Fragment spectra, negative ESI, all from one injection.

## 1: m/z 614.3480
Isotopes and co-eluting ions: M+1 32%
m/z 59.909   5%, 60.892   13%, 95.994   4%, 215.132   64% (C14H17NO-•), 231.212   6% (C17H27-), 242.081   14% (C7H17NO6P-), 285.260   25% (C21H33-), 329.249   100% (C22H33O2-), 409.121   5%, 554.324   9%
-> lysophosphatidylcholine; LPC 22:5; C30H52NO7P; [M+HCOO]-. Double-bond position and branching are not determined. Elutes at 2.8 min.

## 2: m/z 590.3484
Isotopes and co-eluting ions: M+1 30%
m/z 78.958   4%, 152.995   6%, 224.069   3%, 305.249   100% (C20H33O2-), 530.324   7%
-> LPC 20:3, C28H52NO7P, [M+HCOO]-; lysophosphatidylcholine by its class-specific fragments. Double-bond position and branching are not determined. Elutes at 2.8 min.

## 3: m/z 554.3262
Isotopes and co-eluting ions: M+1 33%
m/z 59.013   15%, 78.958   14%, 168.043   7% (C4H11NO4P-), 224.069   10%, 231.212   6% (C17H27-), 242.082   13% (C7H17NO6P-), 285.259   38% (C21H33-), 329.249   100% (C22H33O2-)
-> C29H49NO7P-; most likely C29H50NO7P as [M-H]-. No structure assigned. Likely class: Glycerophospholipids. (p = 0.92). Elutes at 2.8 min.
Candidates for C29H50NO7P [M-H]-, with the chance of each: CCCCCC=CCC=CCC=CCC=CCC=CCCC(=O)OCC(O)COP(=O)(O)OCCN(C)C (in silico) 0.19; other 0.81

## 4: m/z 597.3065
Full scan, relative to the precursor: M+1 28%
m/z 60.925   5%, 78.958   23%, 96.969   6%, 152.995   75%, 223.001   7% (C6H8O7P-), 241.012   45% (C6H10O8P-), 281.249   100% (C18H33O2-), 315.049   22% (C9H16O10P-), 417.241   5%, 597.307   50% (C27H50O12P- precursor)
-> [M-H]- of LPI 18:1, C27H51O12P (rule-based lipid annotation). Elutes at 2.8 min.

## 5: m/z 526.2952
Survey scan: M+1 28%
m/z 59.013   8%, 60.890   11%, 78.958   8%, 140.012   9% (C2H7NO4P-), 196.038   11% (C5H11NO5P-), 214.049   14% (C5H13NO6P-), 215.124   21%, 215.150   45%, 285.260   36% (C21H33-), 329.249   100% (C22H33O2-)
-> LPE 22:5, C27H46NO7P, [M-H]-; lysophosphatidylethanolamine by its class-specific fragments. Double-bond position and branching are not determined. Elutes at 3.0 min.

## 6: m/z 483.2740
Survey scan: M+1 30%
m/z 60.917   5%, 78.958   11%, 152.995   55%, 215.075   39%, 227.033   5%, 255.233   100% (C16H31O2-), 256.236   7%, 257.240   6%, 301.705   4%, 483.273   17% (C22H44O9P- precursor)
-> lysophosphatidylglycerol; LPG 16:0; C22H45O9P; [M-H]-. Branching and the place of the chain on the backbone are not determined. Elutes at 3.0 min.

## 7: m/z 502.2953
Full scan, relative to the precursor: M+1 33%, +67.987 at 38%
m/z 60.926   4%, 78.958   7%, 127.870   7%, 128.878   4%, 196.038   10%, 277.217   7% (C18H29O2-), 305.209   5%, 305.249   100% (C20H33O2-), 429.088   13%, 502.292   5% (C25H45NO7P- precursor)
-> Lipid: LPE 20:3 (C25H46NO7P, [M-H]-). The chain is known only by its carbons and double bonds. Elutes at 3.0 min.

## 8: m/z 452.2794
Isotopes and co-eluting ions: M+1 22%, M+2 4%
m/z 78.958   4%, 140.011   3%, 196.038   11% (C5H11NO5P-), 255.233   100% (C16H31O2-), 379.091   4%, 452.281   7% (C21H43NO7P- precursor)
-> lysophosphatidylethanolamine; LPE 16:0; C21H44NO7P; [M-H]-. The spectrum gives chain length, not branching or attachment site. Elutes at 3.6 min.

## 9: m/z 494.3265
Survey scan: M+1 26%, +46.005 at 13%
m/z 78.958   6%, 224.069   9%, 269.249   100% (C17H33O2-), 494.327   6% (C24H49NO7P- precursor)
-> C24H49NO7P-; most likely C24H50NO7P as [M-H]-. No structure assigned. Likely class: Glycerophospholipids. (p = 0.91). Elutes at 3.8 min.

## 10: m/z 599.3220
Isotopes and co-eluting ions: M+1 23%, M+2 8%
m/z 78.958   23%, 96.968   6%, 152.995   71%, 241.012   45% (C6H10O8P-), 283.265   100% (C18H35O2-), 315.049   20% (C9H16O10P-), 419.257   6%, 599.322   46% (C27H52O12P- precursor)
-> Fragments are those of a lysophosphatidylinositol. Mass fits LPI 18:0, C27H53O12P, as [M-H]-. Branching and the place of the chain on the backbone are not determined. Elutes at 4.0 min.

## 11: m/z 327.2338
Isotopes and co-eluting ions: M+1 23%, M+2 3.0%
m/z 59.013   34%, 107.086   3% (C8H11-), 121.101   4%, 177.165   4% (C13H21-), 189.165   4% (C14H21-), 201.165   4% (C15H21-), 216.992   4%, 229.197   12% (C17H25- (C5H6O2 lost)), 283.244   47% (C21H31- (CO2 lost)), 327.233   100% (C22H31O2- precursor)
-> Lipid FA 22:6 (C22H32O2, [M-H]-); chains and positions are not fixed. (p = 0.92). Elutes at 4.3 min.

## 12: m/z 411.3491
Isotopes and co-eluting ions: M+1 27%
m/z 99.925   3%, 155.951   3%, 158.846   3%, 219.086   7%, 292.218   2%, 349.348   19% (C24H45O- (CH2O3 lost)), 370.995   3%, 390.998   5%, 393.338   45% (C25H45O3- (H2O lost)), 411.349   100% (C25H47O4- precursor)
-> C25H47O4-; most likely C25H48O4 as [M-H]-. No structure assigned. (p = 0.92). Elutes at 4.7 min.

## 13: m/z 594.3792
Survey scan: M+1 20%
m/z 60.896   12%, 78.958   6%, 117.045   6%, 175.003   6% (C2H8O7P-), 215.122   87%, 224.070   13% (C7H15NO5P-), 309.281   100% (C20H37O2-), 391.158   7%, 534.358   18% (C27H53NO7P- (C2H4O2 lost))
-> [M+HCOO]- of LPC 20:1, C28H56NO7P (rule-based lipid annotation). Elutes at 4.7 min.

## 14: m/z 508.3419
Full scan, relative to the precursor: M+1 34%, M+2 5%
m/z 78.958   6%, 224.069   9%, 283.265   100% (C18H35O2-), 508.343   7% (C25H51NO7P- precursor)
-> C25H51NO7P-; most likely C25H52NO7P as [M-H]-. No structure assigned. (p = 0.99). Elutes at 4.8 min.
Candidates for C25H52NO7P [M-H]-, with the chance of each: CCCCCCCCCCCCCCCCCC(=O)OCC(O)COP(=O)(O)OCCN(C)C 0.47; other 0.53

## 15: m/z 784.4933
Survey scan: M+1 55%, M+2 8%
m/z 59.013   12%, 60.932   16%, 78.958   41%, 152.995   17%, 168.043   25% (C8H8O4-•), 257.229   28% (C19H29-), 275.202   100% (C18H27O2-), 301.218   93% (C20H29O2-), 347.259   16%, 348.262   17%
-> C45H71NO8P-; most likely C45H72NO8P as [M-H]-. No structure assigned. Likely class: Glycerophospholipids. (p = 0.98). Elutes at 7.2 min.
Candidates for C45H72NO8P [M-H]-, with the chance of each: CCC=CCC=CCC=CCC=CCC=CCCCC(=O)OCC(COP(=O)(O)OCCN(C)C)OC(=O)CCCCC=CCC=CCC=CCC=CCC 0.18; CCC=CCC=CCC=CCC=CCC=CCCCC(=O)OC(COC(=O)CCCCC=CCC=CCC=CCC=CCC)COP(=O)(O)OCCN(C)C 0.15; other 0.67

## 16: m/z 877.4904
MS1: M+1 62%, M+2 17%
m/z 78.958   48%, 96.969   23%, 152.995   42%, 241.012   75% (C6H10O8P-), 277.218   100% (C18H29O2-), 301.218   31% (C20H29O2-), 413.211   17% (C21H34O6P-), 701.718   22%, 716.736   14%, 877.482   30% (C47H74O13P- precursor)
-> Head-group and chain ions give phosphatidylinositol: PI 18:3_20:5, C47H75O13P, [M-H]-. Elutes at 7.2 min.

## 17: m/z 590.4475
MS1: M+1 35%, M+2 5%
m/z 79.956   4%, 80.964   5%, 215.819   14%, 333.211   6%, 350.238   71% (C17H36NO4S-), 392.248   16% (C19H38NO5S-), 590.448   100% (C32H64NO6S- precursor)
-> C32H64NO6S-; most likely C32H65NO6S as [M-H]-. No structure assigned. Likely class: Fatty Acyls. (p = 0.94). Elutes at 7.3 min.

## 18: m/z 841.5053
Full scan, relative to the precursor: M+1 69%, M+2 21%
m/z 59.013   14%, 152.996   8% (C3H6O5P-), 215.980   86%, 283.244   25% (C21H31-), 299.818   8%, 303.234   100% (C20H31O2-), 327.235   39% (C22H31O2-), 384.813   7%, 461.903   8%, 675.159   8%
-> Head-group and chain ions give phosphatidylglycerol (or its isomer BMP): PG 20:4_22:6, C48H75O10P, [M-H]-. Elutes at 7.4 min.

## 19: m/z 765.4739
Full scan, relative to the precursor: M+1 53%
m/z 78.958   5%, 152.995   11%, 217.242   7%, 277.218   100% (C18H29O2-), 765.471   3% (C42H70O10P- precursor)
-> Fragments are those of a phosphatidylglycerol (or its isomer BMP). Mass fits PG 18:3_18:3, C42H71O10P, as [M-H]-. Chain lengths come from the fragments; sn-positions and double-bond positions are open. Elutes at 7.4 min.

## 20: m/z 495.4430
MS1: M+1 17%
m/z 222.851   3%, 433.443   19% (C30H57O- (CH2O3 lost)), 459.133   2%, 477.432   35% (C31H57O3- (H2O lost)), 495.443   100% (C31H59O4- precursor)
-> C31H59O4-; most likely C31H60O4 as [M-H]-. No structure assigned. Likely class: Fatty Acyls. (p = 0.91). Elutes at 7.4 min.
Candidates for C31H60O4 [M-H]-, with the chance of each: hentriacontanedioic acid, O=C(O)CCCCCCCCCCCCCCCCCCCCCCCCCCCCCC(=O)O 0.09; 4-(5,9-diethyl-7-methyltridecan-7-yl)tridecanedioic acid, CCCCC(CC)CC(C)(CC(CC)CCCC)C(CCCCCCCCC(=O)O)CCC(=O)O 0.04; 4-(5,9-diethyltridecan-7-yl)tetradecanedioic acid, CCCCC(CC)CC(CC(CC)CCCC)C(CCCCCCCCCC(=O)O)CCC(=O)O 0.04; other 0.83

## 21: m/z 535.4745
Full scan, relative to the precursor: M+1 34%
m/z 179.096   2%, 318.173   2%, 329.787   3%, 403.786   3%, 473.473   6%, 491.484   21% (C33H63O2- (CO2 lost)), 517.466   13% (C34H61O3- (H2O lost)), 535.475   100% (C34H63O4- precursor)
-> C34H63O4-; most likely C34H64O4 as [M-H]-. No structure assigned. Likely class: Fatty Acyls. (p = 0.96). Elutes at 7.4 min.

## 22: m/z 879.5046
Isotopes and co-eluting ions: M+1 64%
m/z 78.958   44%, 96.968   26%, 152.995   57%, 241.013   100% (C6H10O8P-), 277.218   83% (C18H29O2-), 301.709   35%, 303.235   90% (C20H31O2-), 312.856   22%, 702.336   29%, 879.499   40% (C47H76O13P- precursor)
-> PI 18:3_20:4, C47H77O13P, [M-H]-; phosphatidylinositol by its class-specific fragments. Double-bond positions are not determined. Elutes at 7.5 min.

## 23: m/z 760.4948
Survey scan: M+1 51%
m/z 59.013   6%, 60.932   8%, 78.958   13%, 168.042   10%, 224.069   8%, 231.212   6% (C17H27-), 275.202   100% (C18H27O2-), 277.218   91% (C18H29O2-), 701.913   4%
-> C43H71NO8P-; most likely C43H72NO8P as [M-H]-. No structure assigned. (p = 0.96). Elutes at 7.5 min.
Candidates for C43H72NO8P [M-H]-, with the chance of each: CCC=CCC=CCC=CCC=CCCCCC(=O)OC(COC(=O)CCCCCCCC=CCC=CCC=CCC)COP(=O)(O)OCCN(C)C 0.30; other 0.70

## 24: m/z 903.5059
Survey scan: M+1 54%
m/z 78.958   66%, 152.995   40%, 241.012   95%, 277.219   100% (C18H29O2-), 283.243   27%, 327.234   33% (C22H31O2-), 413.212   20% (C21H34O6P-), 575.270   20%, 701.690   19%, 903.512   48% (C49H76O13P- precursor)
-> Lipid: PI 18:3_22:6 (C49H77O13P, [M-H]-). Double-bond positions are not determined. Elutes at 7.5 min.

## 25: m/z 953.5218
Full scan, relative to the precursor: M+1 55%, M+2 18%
m/z 78.958   67%, 96.969   21%, 152.996   35% (C3H6O5P-), 223.002   23% (C6H8O7P-), 241.012   100% (C6H10O8P-), 283.242   26%, 327.234   61% (C22H31O2-), 463.224   24%, 701.673   20%, 953.514   32% (C53H78O13P- precursor)
-> phosphatidylinositol; PI 22:6_22:6; C53H79O13P; [M-H]-. Double-bond positions are not determined. Elutes at 7.7 min.

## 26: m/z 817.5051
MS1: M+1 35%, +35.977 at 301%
m/z 60.913   8%, 60.930   19%, 152.995   8%, 279.233   100% (C18H31O2-), 283.245   9% (C21H31-), 301.703   21%, 320.834   7%, 327.235   21% (C22H31O2-), 701.745   11%, 712.085   9%
-> Lipid: PG 18:2_22:6 (C46H75O10P, [M-H]-). Elutes at 7.7 min.

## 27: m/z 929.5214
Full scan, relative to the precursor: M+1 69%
m/z 78.958   46%, 152.995   42%, 241.013   100% (C6H10O8P-), 297.905   14%, 303.234   56% (C20H31O2-), 327.233   20%, 439.226   27% (C23H36O6P-), 702.296   28%, 929.525   26% (C51H78O13P- precursor)
-> [M-H]- of PI 20:4_22:6, C51H79O13P (rule-based lipid annotation). Double-bond positions are not determined. Elutes at 7.7 min.

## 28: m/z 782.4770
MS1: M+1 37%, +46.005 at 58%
m/z 59.013   10%, 60.933   16%, 78.958   16%, 140.011   22% (C6H4O4-•), 239.202   7% (C15H27O2-), 257.229   28% (C19H29-), 275.202   11% (C18H27O2-), 301.218   100% (C20H29O2-), 301.708   11%, 702.034   8%
-> Fragments are those of a phosphatidylethanolamine. Mass fits PE 20:5_20:5, C45H70NO8P, as [M-H]-. Elutes at 7.8 min.

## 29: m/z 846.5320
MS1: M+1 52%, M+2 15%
m/z 60.932   15%, 168.044   14% (C4H11NO4P-), 257.227   17%, 277.218   100% (C18H29O2-), 301.218   99% (C20H29O2-), 301.703   27%, 427.857   9%, 702.156   14%, 764.240   8%
-> C47H77NO10P-; most likely C46H76NO8P as [M+HCOO]-. No structure assigned. Likely class: Glycerophospholipids. (p = 0.96). Elutes at 7.8 min.

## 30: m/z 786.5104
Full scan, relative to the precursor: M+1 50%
m/z 59.013   7%, 60.887   10%, 78.958   16%, 168.042   17%, 215.146   59%, 224.070   10% (C7H15NO5P-), 257.229   25% (C19H29-), 277.218   100% (C18H29O2-), 301.183   7% (C19H25O3-), 301.218   90% (C20H29O2-)
-> C45H73NO8P-; most likely C45H74NO8P as [M-H]-. No structure assigned. Likely class: Glycerophospholipids. (p = 0.96). Elutes at 7.8 min.
Candidates for C45H74NO8P [M-H]-, with the chance of each: CCC=CCC=CCC=CCC=CCC=CCCCC(=O)OC(COC(=O)CCCCC=CCC=CCC=CCCCCC)COP(=O)(O)OCCN(C)C 0.18; CCC=CCC=CCC=CCC=CCC=CCCCC(=O)OCC(COP(=O)(O)OCCN(C)C)OC(=O)CCCCCCCC=CCC=CCC=CCC 0.17; other 0.65

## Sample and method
Organism or sample type: Danio rerio
Acquired on: Thermo Q Exactive HF-X Orbitrap
Study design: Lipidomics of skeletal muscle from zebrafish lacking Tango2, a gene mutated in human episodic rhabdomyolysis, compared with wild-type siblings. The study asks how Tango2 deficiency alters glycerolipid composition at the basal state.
Sample metadata: material: muscle; genotype: wild type; method: reversed phase C18, positive/negative switching, lipidomics; time: 4 weeks; chromatography: Reversed phase; ACQUITY UPLC BEH C18 (100 x 2.1mm,1.7um)
Dataset: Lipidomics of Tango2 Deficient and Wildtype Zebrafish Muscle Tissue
